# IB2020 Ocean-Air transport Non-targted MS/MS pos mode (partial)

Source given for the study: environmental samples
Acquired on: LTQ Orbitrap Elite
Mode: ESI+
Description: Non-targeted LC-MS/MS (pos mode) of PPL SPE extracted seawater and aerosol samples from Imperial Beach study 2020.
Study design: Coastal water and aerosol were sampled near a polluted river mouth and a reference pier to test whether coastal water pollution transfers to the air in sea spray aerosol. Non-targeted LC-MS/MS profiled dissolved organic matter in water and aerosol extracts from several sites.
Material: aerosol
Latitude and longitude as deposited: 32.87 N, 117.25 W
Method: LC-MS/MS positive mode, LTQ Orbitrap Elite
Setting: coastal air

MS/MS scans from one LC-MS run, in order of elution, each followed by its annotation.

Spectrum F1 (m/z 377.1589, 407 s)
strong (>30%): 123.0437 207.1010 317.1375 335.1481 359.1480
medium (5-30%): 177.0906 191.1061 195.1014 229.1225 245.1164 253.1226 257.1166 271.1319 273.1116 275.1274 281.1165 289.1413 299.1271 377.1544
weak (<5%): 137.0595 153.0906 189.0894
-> Ion formula C20H25O7+; adduct and structure open. Estimated probability 1.00.
Assigned peaks: m/z 123.0437 C7H7O2+; m/z 137.0595 C8H9O2+; m/z 153.0906 C9H13O2+; m/z 177.0906 C11H13O2+; m/z 191.1061 C12H15O2+; m/z 195.1014 C11H15O3+; m/z 207.1010 C12H15O3+; m/z 229.1225 C15H17O2+; m/z 245.1164 C15H17O3+; m/z 253.1226 C17H17O2+; m/z 257.1166 C16H17O3+; m/z 271.1319 C17H19O3+; m/z 273.1116 C16H17O4+; m/z 275.1274 C16H19O4+; m/z 281.1165 C18H17O3+ loss of C2H8O4; m/z 299.1271 C18H19O4+ loss of C2H6O3; m/z 317.1375 C18H21O5+ loss of C2H4O2; m/z 335.1481 C18H23O6+ loss of C2H2O; m/z 359.1480 C20H23O6+ loss of H2O; m/z 377.1544 C20H25O7+ precursor

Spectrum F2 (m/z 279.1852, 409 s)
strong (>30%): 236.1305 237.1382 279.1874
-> Likely formula C19H22N2 ([M+H]+, ion C19H23N2+). Estimated probability 0.89.
Chance of each structure for C19H22N2 [M+H]+: CCN(c1ccc(-c2cc3ccccc3[nH]2)cc1)C(C)C (in silico): 0.10; something else: 0.90
Assigned peaks: m/z 236.1305 C16H16N2+•; m/z 237.1382 C16H17N2+ loss of C3H6; m/z 279.1874 C19H23N2+ precursor

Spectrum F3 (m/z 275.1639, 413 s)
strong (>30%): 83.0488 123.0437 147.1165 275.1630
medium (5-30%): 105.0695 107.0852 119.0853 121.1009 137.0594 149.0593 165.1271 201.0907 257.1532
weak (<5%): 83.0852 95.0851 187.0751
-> Ion formula C17H23O3+; adduct and structure open. Estimated probability 1.00.
Assigned peaks: m/z 83.0488 C5H7O+; m/z 83.0852 C6H11+; m/z 95.0851 C7H11+; m/z 105.0695 C8H9+; m/z 107.0852 C8H11+; m/z 119.0853 C9H11+; m/z 121.1009 C9H13+; m/z 123.0437 C7H7O2+; m/z 137.0594 C8H9O2+; m/z 147.1165 C11H15+; m/z 149.0593 C9H9O2+; m/z 165.1271 C11H17O+; m/z 187.0751 C12H11O2+ loss of C5H12O; m/z 201.0907 C13H13O2+ loss of C4H10O; m/z 257.1532 C17H21O2+ loss of H2O; m/z 275.1630 C17H23O3+ precursor

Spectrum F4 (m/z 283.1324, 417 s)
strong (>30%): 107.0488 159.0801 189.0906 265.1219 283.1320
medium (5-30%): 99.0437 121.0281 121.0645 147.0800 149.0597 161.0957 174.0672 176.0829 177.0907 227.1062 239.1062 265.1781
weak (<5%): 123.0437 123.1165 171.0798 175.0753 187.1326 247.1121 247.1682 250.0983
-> Ion formula C18H19O3+; adduct and structure open. Estimated probability 1.00.
Assigned peaks: m/z 99.0437 C5H7O2+; m/z 107.0488 C7H7O+; m/z 121.0281 C7H5O2+; m/z 121.0645 C8H9O+; m/z 123.0437 C7H7O2+; m/z 147.0800 C10H11O+; m/z 149.0597 C9H9O2+; m/z 159.0801 C11H11O+; m/z 161.0957 C11H13O+; m/z 171.0798 C12H11O+; m/z 175.0753 C11H11O2+; m/z 176.0829 C11H12O2+•; m/z 177.0907 C11H13O2+; m/z 189.0906 C12H13O2+ loss of C6H6O; m/z 227.1062 C15H15O2+ loss of C3H4O; m/z 239.1062 C16H15O2+ loss of C2H4O; m/z 247.1121 C18H15O+ loss of 2 H2O; m/z 265.1219 C18H17O2+ loss of H2O; m/z 283.1320 C18H19O3+ precursor

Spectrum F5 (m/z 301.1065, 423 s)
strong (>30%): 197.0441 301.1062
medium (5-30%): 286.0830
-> Likely formula C17H16O5 ([M+H]+, ion C17H17O5+). Estimated probability 0.89.
Chance of each structure for C17H16O5 [M+H]+: COc1cc(O)c(C(=O)C=Cc2ccccc2)c(O)c1OC: 0.38; COc1cc(O)c(OC)c(O)c1C(=O)C=Cc1ccccc1: 0.16; COc1c(O)cc(O)c(C(=O)C=Cc2ccccc2)c1OC: 0.08; COc1c(O)cc(C(=O)C=Cc2ccccc2)c(O)c1OC: 0.06; COc1cc(O)c(C(=O)C=Cc2ccccc2)c(OC)c1O: 0.05; something else: 0.27
Assigned peaks: m/z 197.0441 C9H9O5+; m/z 301.1062 C17H17O5+ precursor

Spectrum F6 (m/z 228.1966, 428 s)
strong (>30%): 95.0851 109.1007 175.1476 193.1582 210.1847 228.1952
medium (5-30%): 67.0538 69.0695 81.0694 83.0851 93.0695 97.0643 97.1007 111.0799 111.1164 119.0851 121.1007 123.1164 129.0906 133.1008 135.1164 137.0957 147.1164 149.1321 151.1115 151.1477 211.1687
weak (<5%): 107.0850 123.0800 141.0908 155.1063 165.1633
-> Likely formula C13H25NO2 ([M+H]+, ion C13H26NO2+). Class: Fatty Acyls. Estimated probability 0.96.
Chance of each structure for C13H25NO2 [M+H]+: 13-aminotridec-8-enoic acid, NCCCCC=CCCCCCCC(=O)O: 0.32; something else: 0.68
Assigned peaks: m/z 67.0538 C5H7+; m/z 69.0695 C5H9+; m/z 81.0694 C6H9+; m/z 83.0851 C6H11+; m/z 93.0695 C7H9+; m/z 95.0851 C7H11+; m/z 97.0643 C6H9O+; m/z 97.1007 C7H13+; m/z 107.0850 C8H11+; m/z 109.1007 C8H13+; m/z 111.0799 C7H11O+; m/z 111.1164 C8H15+; m/z 119.0851 C9H11+; m/z 121.1007 C9H13+; m/z 123.0800 C8H11O+; m/z 123.1164 C9H15+; m/z 129.0906 C7H13O2+ loss of C6H13N; m/z 133.1008 C10H13+ loss of C3H13NO2; m/z 135.1164 C10H15+ loss of C3H11NO2; m/z 141.0908 C8H13O2+ loss of C5H13N; m/z 147.1164 C11H15+ loss of C2H11NO2; m/z 149.1321 C11H17+ loss of C2H9NO2; m/z 151.1115 C10H15O+ loss of C3H11NO; m/z 151.1477 C11H19+ loss of C2H7NO2; m/z 155.1063 C9H15O2+ loss of C4H11N; m/z 165.1633 C12H21+ loss of CH5NO2; m/z 175.1476 C13H19+ loss of 2 H2O + NH3; m/z 193.1582 C13H21O+ loss of H2O + NH3; m/z 210.1847 C13H24NO+ loss of H2O; m/z 211.1687 C13H23O2+ loss of NH3; m/z 228.1952 C13H26NO2+ precursor

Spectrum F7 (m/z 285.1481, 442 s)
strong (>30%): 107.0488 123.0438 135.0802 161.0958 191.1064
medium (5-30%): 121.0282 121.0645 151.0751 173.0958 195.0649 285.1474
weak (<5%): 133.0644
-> Ion formula C18H21O3+; adduct and structure open. Estimated probability 1.00.
Assigned peaks: m/z 107.0488 C7H7O+; m/z 121.0282 C7H5O2+; m/z 121.0645 C8H9O+; m/z 123.0438 C7H7O2+; m/z 133.0644 C9H9O+; m/z 135.0802 C9H11O+; m/z 151.0751 C9H11O2+; m/z 161.0958 C11H13O+; m/z 173.0958 C12H13O+; m/z 191.1064 C12H15O2+ loss of C6H6O; m/z 285.1474 C18H21O3+ precursor

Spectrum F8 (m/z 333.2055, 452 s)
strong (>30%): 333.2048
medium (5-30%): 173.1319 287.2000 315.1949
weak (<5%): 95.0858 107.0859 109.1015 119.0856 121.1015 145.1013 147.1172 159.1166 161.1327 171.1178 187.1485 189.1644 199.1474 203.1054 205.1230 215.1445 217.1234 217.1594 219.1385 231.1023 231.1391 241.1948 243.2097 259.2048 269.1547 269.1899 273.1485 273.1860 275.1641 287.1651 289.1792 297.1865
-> Ion formula C20H29O4+; adduct and structure open. Estimated probability 1.00.
Assigned peaks: m/z 95.0858 C7H11+; m/z 107.0859 C8H11+; m/z 109.1015 C8H13+; m/z 119.0856 C9H11+; m/z 121.1015 C9H13+; m/z 145.1013 C11H13+; m/z 147.1172 C11H15+; m/z 159.1166 C12H15+; m/z 161.1327 C12H17+; m/z 173.1319 C13H17+; m/z 187.1485 C14H19+; m/z 199.1474 C15H19+; m/z 203.1054 C13H15O2+; m/z 241.1948 C18H25+ loss of C2H4O4; m/z 243.2097 C18H27+ loss of C2H2O4; m/z 259.2048 C18H27O+ loss of C2H2O3; m/z 269.1899 C19H25O+ loss of CH2O2 + H2O; m/z 273.1485 C17H21O3+ loss of C3H8O; m/z 275.1641 C17H23O3+ loss of C3H6O; m/z 287.2000 C19H27O2+ loss of CH2O2; m/z 289.1792 C18H25O3+ loss of C2H4O; m/z 315.1949 C20H27O3+ loss of H2O; m/z 333.2048 C20H29O4+ precursor

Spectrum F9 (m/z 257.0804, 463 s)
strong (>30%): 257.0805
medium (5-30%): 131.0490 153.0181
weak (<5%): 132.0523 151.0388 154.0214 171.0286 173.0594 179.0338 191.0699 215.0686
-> [M+H]+, C15H12O4, O=C1CC(c2ccccc2)Oc2cc(O)cc(O)c21, Pinocembrin [level 2] Isomers are not excluded.
Assigned peaks: m/z 131.0490 C9H7O+; m/z 151.0388 C8H7O3+; m/z 153.0181 C7H5O4+; m/z 173.0594 C11H9O2+ loss of C4H4O2; m/z 179.0338 C9H7O4+ loss of C6H6; m/z 191.0699 C11H11O3+ loss of C4H2O; m/z 257.0805 C15H13O4+ precursor

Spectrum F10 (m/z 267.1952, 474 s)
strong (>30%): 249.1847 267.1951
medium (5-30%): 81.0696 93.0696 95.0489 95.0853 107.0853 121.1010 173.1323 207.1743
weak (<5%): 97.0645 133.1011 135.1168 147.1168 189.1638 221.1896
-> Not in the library, but it fragments like FA 18:2;O offset by -30.0470 = -C2H6. 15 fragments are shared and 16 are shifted. Likely C16H26O3, observed as [M+H]+. The formula is firmer than the structure.
Assigned peaks: m/z 81.0696 C6H9+; m/z 93.0696 C7H9+; m/z 95.0853 C7H11+; m/z 97.0645 C6H9O+; m/z 107.0853 C8H11+; m/z 121.1010 C9H13+; m/z 133.1011 C10H13+; m/z 135.1168 C10H15+; m/z 147.1168 C11H15+; m/z 173.1323 C13H17+ loss of C3H10O3; m/z 221.1896 C15H25O+ loss of CH2O2; m/z 249.1847 C16H25O2+ loss of H2O; m/z 267.1951 C16H27O3+ precursor

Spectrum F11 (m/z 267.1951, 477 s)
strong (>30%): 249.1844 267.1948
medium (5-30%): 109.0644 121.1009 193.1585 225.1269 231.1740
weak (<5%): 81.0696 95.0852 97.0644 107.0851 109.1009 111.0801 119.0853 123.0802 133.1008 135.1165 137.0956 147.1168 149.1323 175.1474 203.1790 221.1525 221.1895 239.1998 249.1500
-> Likely formula C16H26O3 ([M+H]+, ion C16H27O3+). Estimated probability 0.94.
Chance of each structure for C16H26O3 [M+H]+: 9-(5-propylfuran-2-yl)nonanoic acid, CCCc1ccc(CCCCCCCCC(=O)O)o1: 0.08; 3,4-Dimethyl-5-propyl-2-furanheptanoic acid, CCCc1oc(CCCCCCC(=O)O)c(C)c1C: 0.05; something else: 0.87
Assigned peaks: m/z 81.0696 C6H9+; m/z 95.0852 C7H11+; m/z 97.0644 C6H9O+; m/z 107.0851 C8H11+; m/z 109.0644 C7H9O+; m/z 109.1009 C8H13+; m/z 111.0801 C7H11O+; m/z 119.0853 C9H11+; m/z 121.1009 C9H13+; m/z 123.0802 C8H11O+; m/z 133.1008 C10H13+; m/z 135.1165 C10H15+; m/z 137.0956 C9H13O+; m/z 147.1168 C11H15+; m/z 149.1323 C11H17+; m/z 175.1474 C13H19+ loss of C3H8O3; m/z 193.1585 C13H21O+ loss of C3H6O2; m/z 203.1790 C15H23+ loss of CH2O2 + H2O; m/z 221.1525 C14H21O2+ loss of C2H6O; m/z 221.1895 C15H25O+ loss of CH2O2; m/z 231.1740 C16H23O+ loss of 2 H2O; m/z 239.1998 C15H27O2+ loss of CO; m/z 249.1844 C16H25O2+ loss of H2O; m/z 267.1948 C16H27O3+ precursor

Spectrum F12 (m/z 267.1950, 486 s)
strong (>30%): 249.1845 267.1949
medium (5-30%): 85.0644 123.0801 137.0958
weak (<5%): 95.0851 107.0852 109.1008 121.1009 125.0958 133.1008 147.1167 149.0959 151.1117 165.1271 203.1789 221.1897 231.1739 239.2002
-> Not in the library, but it fragments like FA 18:2;O offset by -30.0470 = -C2H6. (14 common, 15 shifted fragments) Formula C16H26O3, [M+H]+. The link is tentative.
Assigned peaks: m/z 95.0851 C7H11+; m/z 107.0852 C8H11+; m/z 109.1008 C8H13+; m/z 121.1009 C9H13+; m/z 123.0801 C8H11O+; m/z 133.1008 C10H13+; m/z 137.0958 C9H13O+; m/z 147.1167 C11H15+; m/z 149.0959 C10H13O+; m/z 151.1117 C10H15O+; m/z 165.1271 C11H17O+; m/z 203.1789 C15H23+ loss of CH2O2 + H2O; m/z 221.1897 C15H25O+ loss of CH2O2; m/z 231.1739 C16H23O+ loss of 2 H2O; m/z 249.1845 C16H25O2+ loss of H2O; m/z 267.1949 C16H27O3+ precursor

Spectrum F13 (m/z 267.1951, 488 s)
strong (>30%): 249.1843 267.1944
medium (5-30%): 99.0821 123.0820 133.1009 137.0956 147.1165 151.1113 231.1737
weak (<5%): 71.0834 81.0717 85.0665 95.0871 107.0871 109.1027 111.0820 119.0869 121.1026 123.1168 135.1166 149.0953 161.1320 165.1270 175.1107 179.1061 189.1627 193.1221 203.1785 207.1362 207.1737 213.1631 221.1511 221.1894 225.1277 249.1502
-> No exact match. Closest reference: FA 18:2;O ([M+H]+ 297.2424), shifted by -30.0470 (-C2H6). 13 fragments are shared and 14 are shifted. That gives C16H26O3 ([M+H]+). The formula is firmer than the structure.
Assigned peaks: m/z 123.1168 C9H15+; m/z 133.1009 C10H13+; m/z 135.1166 C10H15+; m/z 137.0956 C9H13O+; m/z 147.1165 C11H15+; m/z 149.0953 C10H13O+; m/z 151.1113 C10H15O+; m/z 161.1320 C12H17+; m/z 165.1270 C11H17O+; m/z 179.1061 C11H15O2+ loss of C5H12O; m/z 193.1221 C12H17O2+ loss of C4H10O; m/z 203.1785 C15H23+ loss of CH2O2 + H2O; m/z 213.1631 C16H21+ loss of 3 H2O; m/z 221.1894 C15H25O+ loss of CH2O2; m/z 231.1737 C16H23O+ loss of 2 H2O; m/z 249.1843 C16H25O2+ loss of H2O; m/z 267.1944 C16H27O3+ precursor

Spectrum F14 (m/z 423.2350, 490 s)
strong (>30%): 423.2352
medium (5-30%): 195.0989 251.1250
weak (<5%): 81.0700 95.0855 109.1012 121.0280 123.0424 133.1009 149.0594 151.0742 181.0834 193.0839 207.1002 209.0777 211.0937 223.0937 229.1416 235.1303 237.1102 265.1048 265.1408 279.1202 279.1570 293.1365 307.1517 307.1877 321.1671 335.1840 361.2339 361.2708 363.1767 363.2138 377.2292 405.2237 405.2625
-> Likely formula C21H36O7 ([M+Na]+, ion C21H36NaO7+). Estimated probability 0.91.
Assigned peaks: m/z 81.0700 C6H9+; m/z 95.0855 C7H11+; m/z 109.1012 C8H13+; m/z 121.0280 C7H5O2+; m/z 123.0424 C5H8NaO2+; m/z 133.1009 C10H13+; m/z 149.0594 C9H9O2+; m/z 151.0742 C9H11O2+; m/z 181.0834 C8H14NaO3+; m/z 193.0839 C9H14NaO3+; m/z 195.0989 C9H16NaO3+; m/z 207.1002 C12H15O3+; m/z 209.0777 C9H14NaO4+; m/z 211.0937 C9H16NaO4+; m/z 223.0937 C10H16NaO4+; m/z 235.1303 C12H20NaO3+; m/z 237.1102 C11H18NaO4+; m/z 251.1250 C12H20NaO4+; m/z 265.1048 C12H18NaO5+; m/z 265.1408 C13H22NaO4+; m/z 279.1202 C13H20NaO5+; m/z 279.1570 C14H24NaO4+; m/z 307.1517 C15H24NaO5+; m/z 307.1877 C16H28NaO4+; m/z 321.1671 C16H26NaO5+; m/z 335.1840 C19H27O5+ loss of C2H9NaO2; m/z 361.2339 C20H34NaO4+ loss of CH2O3; m/z 363.1767 C18H28NaO6+ loss of C3H8O; m/z 363.2138 C19H32NaO5+ loss of C2H4O2; m/z 377.2292 C20H34NaO5+ loss of CH2O2; m/z 405.2237 C21H34NaO6+ loss of H2O; m/z 423.2352 C21H36NaO7+ precursor

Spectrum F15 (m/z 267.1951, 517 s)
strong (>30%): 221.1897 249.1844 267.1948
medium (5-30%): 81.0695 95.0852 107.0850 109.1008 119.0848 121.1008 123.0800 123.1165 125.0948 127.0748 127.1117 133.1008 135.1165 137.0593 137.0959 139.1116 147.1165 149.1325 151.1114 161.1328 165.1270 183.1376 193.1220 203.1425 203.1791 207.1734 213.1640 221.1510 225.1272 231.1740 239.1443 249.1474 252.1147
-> Likely formula C16H26O3 ([M+H]+, ion C16H27O3+). Estimated probability 0.92.
Chance of each structure for C16H26O3 [M+H]+: 9-(5-propylfuran-2-yl)nonanoic acid, CCCc1ccc(CCCCCCCCC(=O)O)o1: 0.08; 3,4-Dimethyl-5-propyl-2-furanheptanoic acid, CCCc1oc(CCCCCCC(=O)O)c(C)c1C: 0.05; something else: 0.87
Assigned peaks: m/z 81.0695 C6H9+; m/z 95.0852 C7H11+; m/z 107.0850 C8H11+; m/z 109.1008 C8H13+; m/z 119.0848 C9H11+; m/z 121.1008 C9H13+; m/z 123.0800 C8H11O+; m/z 123.1165 C9H15+; m/z 125.0948 C8H13O+; m/z 127.0748 C7H11O2+; m/z 127.1117 C8H15O+; m/z 133.1008 C10H13+; m/z 135.1165 C10H15+; m/z 137.0593 C8H9O2+; m/z 137.0959 C9H13O+; m/z 139.1116 C9H15O+; m/z 147.1165 C11H15+; m/z 149.1325 C11H17+; m/z 151.1114 C10H15O+; m/z 161.1328 C12H17+; m/z 165.1270 C11H17O+; m/z 183.1376 C11H19O2+ loss of C5H8O; m/z 193.1220 C12H17O2+ loss of C4H10O; m/z 203.1425 C14H19O+ loss of C2H8O2; m/z 203.1791 C15H23+ loss of CH2O2 + H2O; m/z 207.1734 C14H23O+ loss of C2H4O2; m/z 213.1640 C16H21+ loss of 3 H2O; m/z 221.1897 C15H25O+ loss of CH2O2; m/z 231.1740 C16H23O+ loss of 2 H2O; m/z 249.1844 C16H25O2+ loss of H2O; m/z 267.1948 C16H27O3+ precursor

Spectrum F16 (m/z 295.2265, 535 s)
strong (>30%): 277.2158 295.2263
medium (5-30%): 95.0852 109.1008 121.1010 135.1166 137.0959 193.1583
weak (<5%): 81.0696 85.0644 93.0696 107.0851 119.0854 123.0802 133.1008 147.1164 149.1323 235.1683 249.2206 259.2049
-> Likely formula C18H30O3 ([M+H]+, ion C18H31O3+). Estimated probability 0.85.
Assigned peaks: m/z 81.0696 C6H9+; m/z 85.0644 C5H9O+; m/z 93.0696 C7H9+; m/z 95.0852 C7H11+; m/z 107.0851 C8H11+; m/z 109.1008 C8H13+; m/z 119.0854 C9H11+; m/z 121.1010 C9H13+; m/z 123.0802 C8H11O+; m/z 133.1008 C10H13+; m/z 135.1166 C10H15+; m/z 137.0959 C9H13O+; m/z 147.1164 C11H15+; m/z 149.1323 C11H17+; m/z 193.1583 C13H21O+; m/z 235.1683 C15H23O2+ loss of C3H8O; m/z 249.2206 C17H29O+ loss of CH2O2; m/z 259.2049 C18H27O+ loss of 2 H2O; m/z 277.2158 C18H29O2+ loss of H2O; m/z 295.2263 C18H31O3+ precursor

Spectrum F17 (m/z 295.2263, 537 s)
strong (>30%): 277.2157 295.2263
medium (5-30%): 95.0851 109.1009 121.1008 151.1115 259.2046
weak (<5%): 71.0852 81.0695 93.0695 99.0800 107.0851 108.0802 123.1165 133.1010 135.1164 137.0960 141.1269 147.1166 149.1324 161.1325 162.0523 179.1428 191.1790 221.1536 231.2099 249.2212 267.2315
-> Likely formula C18H30O3 ([M+H]+, ion C18H31O3+). Estimated probability 0.85.
Assigned peaks: m/z 71.0852 C5H11+; m/z 81.0695 C6H9+; m/z 93.0695 C7H9+; m/z 95.0851 C7H11+; m/z 99.0800 C6H11O+; m/z 107.0851 C8H11+; m/z 109.1009 C8H13+; m/z 121.1008 C9H13+; m/z 123.1165 C9H15+; m/z 133.1010 C10H13+; m/z 135.1164 C10H15+; m/z 137.0960 C9H13O+; m/z 141.1269 C9H17O+; m/z 147.1166 C11H15+; m/z 149.1324 C11H17+; m/z 151.1115 C10H15O+; m/z 161.1325 C12H17+; m/z 179.1428 C12H19O+; m/z 191.1790 C14H23+; m/z 221.1536 C14H21O2+ loss of C4H10O; m/z 231.2099 C17H27+ loss of CH2O2 + H2O; m/z 249.2212 C17H29O+ loss of CH2O2; m/z 259.2046 C18H27O+ loss of 2 H2O; m/z 267.2315 C17H31O2+ loss of CO; m/z 277.2157 C18H29O2+ loss of H2O; m/z 295.2263 C18H31O3+ precursor

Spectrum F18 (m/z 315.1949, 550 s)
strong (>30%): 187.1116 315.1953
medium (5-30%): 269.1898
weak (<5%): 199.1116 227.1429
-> Level 2: 1,4a-dimethyl-9-oxo-7-propan-2-yl-3,4,10,10a-tetrahydro-2H-phenanthrene-1-carboxylic acid | C20H26O3 | [M+H]+ | CC(C)c1ccc2c(c1)C(=O)CC1C(C)(C(=O)O)CCCC21C.
Assigned peaks: m/z 187.1116 C13H15O+; m/z 199.1116 C14H15O+; m/z 227.1429 C16H19O+ loss of C4H8O2; m/z 269.1898 C19H25O+ loss of CH2O2; m/z 315.1953 C20H27O3+ precursor
